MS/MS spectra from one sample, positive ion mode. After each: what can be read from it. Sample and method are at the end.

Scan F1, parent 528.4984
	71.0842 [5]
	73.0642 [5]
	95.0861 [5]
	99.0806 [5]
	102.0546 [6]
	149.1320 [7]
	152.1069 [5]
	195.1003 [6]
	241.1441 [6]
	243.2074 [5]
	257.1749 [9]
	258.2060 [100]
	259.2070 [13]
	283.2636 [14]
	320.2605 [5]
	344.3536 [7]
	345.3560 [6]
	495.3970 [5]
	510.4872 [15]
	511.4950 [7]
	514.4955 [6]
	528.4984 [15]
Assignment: Tentative composition C32H66NO4+. Likely class: Fatty Acyls. Confidence 0.85. Observed at 9.3 min.
Peaks:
m/z 528.4984 C32H66NO4+ precursor
m/z 510.4872 C32H64NO3+ (loss of H2O)
m/z 344.3536 C21H46NO2+
m/z 283.2636 C18H35O2+
m/z 258.2060 C14H28NO3+
m/z 257.1749 C14H25O4+
m/z 152.1069 C9H14NO+
m/z 149.1320 C11H17+
m/z 99.0806 C6H11O+
m/z 95.0861 C7H11+
m/z 73.0642 C4H9O+

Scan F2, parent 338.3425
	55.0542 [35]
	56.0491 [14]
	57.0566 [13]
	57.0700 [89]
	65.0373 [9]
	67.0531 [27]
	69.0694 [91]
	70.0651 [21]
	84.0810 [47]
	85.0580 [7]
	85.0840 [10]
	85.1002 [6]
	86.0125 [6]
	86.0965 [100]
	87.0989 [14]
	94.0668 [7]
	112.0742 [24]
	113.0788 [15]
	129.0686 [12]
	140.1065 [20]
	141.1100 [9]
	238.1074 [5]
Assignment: C22H44NO+; most likely C22H43NO as [M+H]+. No structure assigned. Confidence 0.92. Observed at 9.4 min.
Peaks:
m/z 140.1065 C8H14NO+
m/z 86.0965 C5H12N+
m/z 85.1002 C6H13+
m/z 84.0810 C5H10N+
m/z 70.0651 C4H8N+
m/z 69.0694 C5H9+
m/z 57.0700 C4H9+
m/z 56.0491 C3H6N+
m/z 55.0542 C4H7+

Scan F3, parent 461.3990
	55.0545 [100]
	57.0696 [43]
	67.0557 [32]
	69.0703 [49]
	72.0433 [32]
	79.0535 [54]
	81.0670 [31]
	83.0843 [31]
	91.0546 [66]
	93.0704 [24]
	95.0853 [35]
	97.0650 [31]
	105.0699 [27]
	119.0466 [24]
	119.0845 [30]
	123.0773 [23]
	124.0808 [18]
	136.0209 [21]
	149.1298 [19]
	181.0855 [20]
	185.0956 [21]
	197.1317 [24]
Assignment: Composition C30H53O3+; not identified further. Confidence 0.90. Observed at 9.4 min.
Peaks:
m/z 197.1317 C15H17+
m/z 185.0956 C13H13O+
m/z 181.0855 C10H13O3+
m/z 119.0845 C9H11+
m/z 105.0699 C8H9+
m/z 97.0650 C6H9O+
m/z 95.0853 C7H11+
m/z 93.0704 C7H9+
m/z 91.0546 C7H7+
m/z 79.0535 C6H7+
m/z 69.0703 C5H9+
m/z 57.0696 C4H9+
m/z 55.0545 C4H7+

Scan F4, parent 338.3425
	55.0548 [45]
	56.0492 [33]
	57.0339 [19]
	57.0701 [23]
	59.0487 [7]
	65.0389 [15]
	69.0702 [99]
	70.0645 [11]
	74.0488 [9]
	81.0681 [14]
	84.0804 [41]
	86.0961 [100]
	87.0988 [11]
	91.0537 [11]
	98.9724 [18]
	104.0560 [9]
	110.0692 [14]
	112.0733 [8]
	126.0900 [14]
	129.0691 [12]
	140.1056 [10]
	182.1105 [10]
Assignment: C22H44NO+; most likely C22H43NO as [M+H]+. No structure assigned. Confidence 0.90. Observed at 9.4 min.
Peaks:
m/z 91.0537 C7H7+
m/z 86.0961 C5H12N+
m/z 84.0804 C5H10N+
m/z 70.0645 C4H8N+
m/z 69.0702 C5H9+
m/z 65.0389 C5H5+
m/z 59.0487 C3H7O+
m/z 57.0701 C4H9+
m/z 57.0339 C3H5O+
m/z 56.0492 C3H6N+
m/z 55.0548 C4H7+

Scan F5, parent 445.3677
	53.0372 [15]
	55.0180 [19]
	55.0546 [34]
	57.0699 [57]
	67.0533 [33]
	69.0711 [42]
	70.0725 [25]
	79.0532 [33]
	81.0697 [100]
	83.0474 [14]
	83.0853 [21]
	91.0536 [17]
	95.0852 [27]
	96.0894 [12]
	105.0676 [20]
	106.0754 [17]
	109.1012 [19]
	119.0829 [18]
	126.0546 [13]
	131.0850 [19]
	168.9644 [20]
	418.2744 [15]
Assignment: Composition C29H49O3+; not identified further. Confidence 0.98. Observed at 9.7 min.
Possible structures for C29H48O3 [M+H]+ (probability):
Cc1c(C)c2c(c(C)c1O)CC(=O)C(C)(CCCC(C)CCCC(C)CCCC(C)C)O2, p=0.08
Cc1c(C)c2c(c(C=O)c1O)CCC(C)(CCCC(C)CCCC(C)CCCC(C)C)O2, p=0.07
Cc1cc2c(c(C)c1OC=O)CCC(C)(CCCC(C)CCCC(C)CCCC(C)C)O2, p=0.06
Cc1c(OC=O)cc2c(c1C)OC(C)(CCCC(C)CCCC(C)CCCC(C)C)CC2, p=0.04
Cc1c(O)c(C=O)c(C)c2c1CCC(C)(CCCC(C)CCCC(C)CCCC(C)C)O2, p=0.04
other, p=0.71
Peaks:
m/z 131.0850 C10H11+
m/z 109.1012 C8H13+
m/z 95.0852 C7H11+
m/z 91.0536 C7H7+
m/z 83.0853 C6H11+
m/z 81.0697 C6H9+
m/z 79.0532 C6H7+
m/z 67.0533 C5H7+
m/z 57.0699 C4H9+
m/z 55.0546 C4H7+
m/z 55.0180 C3H3O+

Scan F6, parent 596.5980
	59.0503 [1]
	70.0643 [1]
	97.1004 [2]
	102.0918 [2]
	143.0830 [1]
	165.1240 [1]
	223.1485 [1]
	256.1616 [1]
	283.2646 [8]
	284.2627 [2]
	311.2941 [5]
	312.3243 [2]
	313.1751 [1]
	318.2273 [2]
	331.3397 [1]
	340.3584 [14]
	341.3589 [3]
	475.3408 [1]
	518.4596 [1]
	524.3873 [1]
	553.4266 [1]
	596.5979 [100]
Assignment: Composition C38H78NO3+; not identified further. Confidence 0.95. Observed at 9.8 min.
Peaks:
m/z 596.5979 C38H78NO3+ precursor
m/z 340.3584 C22H46NO+
m/z 312.3243 C20H42NO+
m/z 311.2941 C20H39O2+
m/z 102.0918 C5H12NO+
m/z 97.1004 C7H13+
m/z 70.0643 C4H8N+

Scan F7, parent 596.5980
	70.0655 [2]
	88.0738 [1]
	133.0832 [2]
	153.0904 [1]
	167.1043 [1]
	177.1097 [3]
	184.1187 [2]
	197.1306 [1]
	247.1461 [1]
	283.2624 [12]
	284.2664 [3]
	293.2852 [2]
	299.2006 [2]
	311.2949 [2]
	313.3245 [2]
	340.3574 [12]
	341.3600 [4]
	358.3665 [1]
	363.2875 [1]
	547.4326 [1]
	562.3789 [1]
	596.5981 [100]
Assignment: Composition C38H78NO3+; not identified further. Confidence 0.92. Observed at 9.8 min.
Peaks:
m/z 596.5981 C38H78NO3+ precursor
m/z 358.3665 C22H48NO2+
m/z 340.3574 C22H46NO+
m/z 311.2949 C20H39O2+
m/z 293.2852 C20H37O+
m/z 283.2624 C18H35O2+
m/z 153.0904 C9H13O2+
m/z 70.0655 C4H8N+

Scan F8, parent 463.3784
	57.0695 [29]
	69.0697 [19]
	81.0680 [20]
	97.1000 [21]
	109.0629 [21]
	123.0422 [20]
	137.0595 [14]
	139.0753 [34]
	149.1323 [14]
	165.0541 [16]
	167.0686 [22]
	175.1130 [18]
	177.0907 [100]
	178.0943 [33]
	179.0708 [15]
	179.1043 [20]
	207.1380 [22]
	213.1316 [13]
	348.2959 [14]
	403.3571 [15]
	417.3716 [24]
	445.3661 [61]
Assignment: Composition C29H51O4+; not identified further. Confidence 0.94. Observed at 9.9 min.
Peaks:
m/z 445.3661 C29H49O3+ (loss of H2O)
m/z 417.3716 C28H49O2+ (loss of CH2O2)
m/z 403.3571 C27H47O2+ (loss of C2H4O2)
m/z 207.1380 C13H19O2+
m/z 179.0708 C10H11O3+
m/z 177.0907 C11H13O2+
m/z 165.0541 C9H9O3+
m/z 149.1323 C11H17+
m/z 139.0753 C8H11O2+
m/z 137.0595 C8H9O2+
m/z 69.0697 C5H9+
m/z 57.0695 C4H9+

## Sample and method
Sample origin: Tunicata
Instrument: 6545 Q-TOF LC/MS
Preparation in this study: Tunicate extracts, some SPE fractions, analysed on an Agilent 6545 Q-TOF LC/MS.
Method: Agilent 6545 Q-TOF LC/MS
Material: tunicate
Dataset: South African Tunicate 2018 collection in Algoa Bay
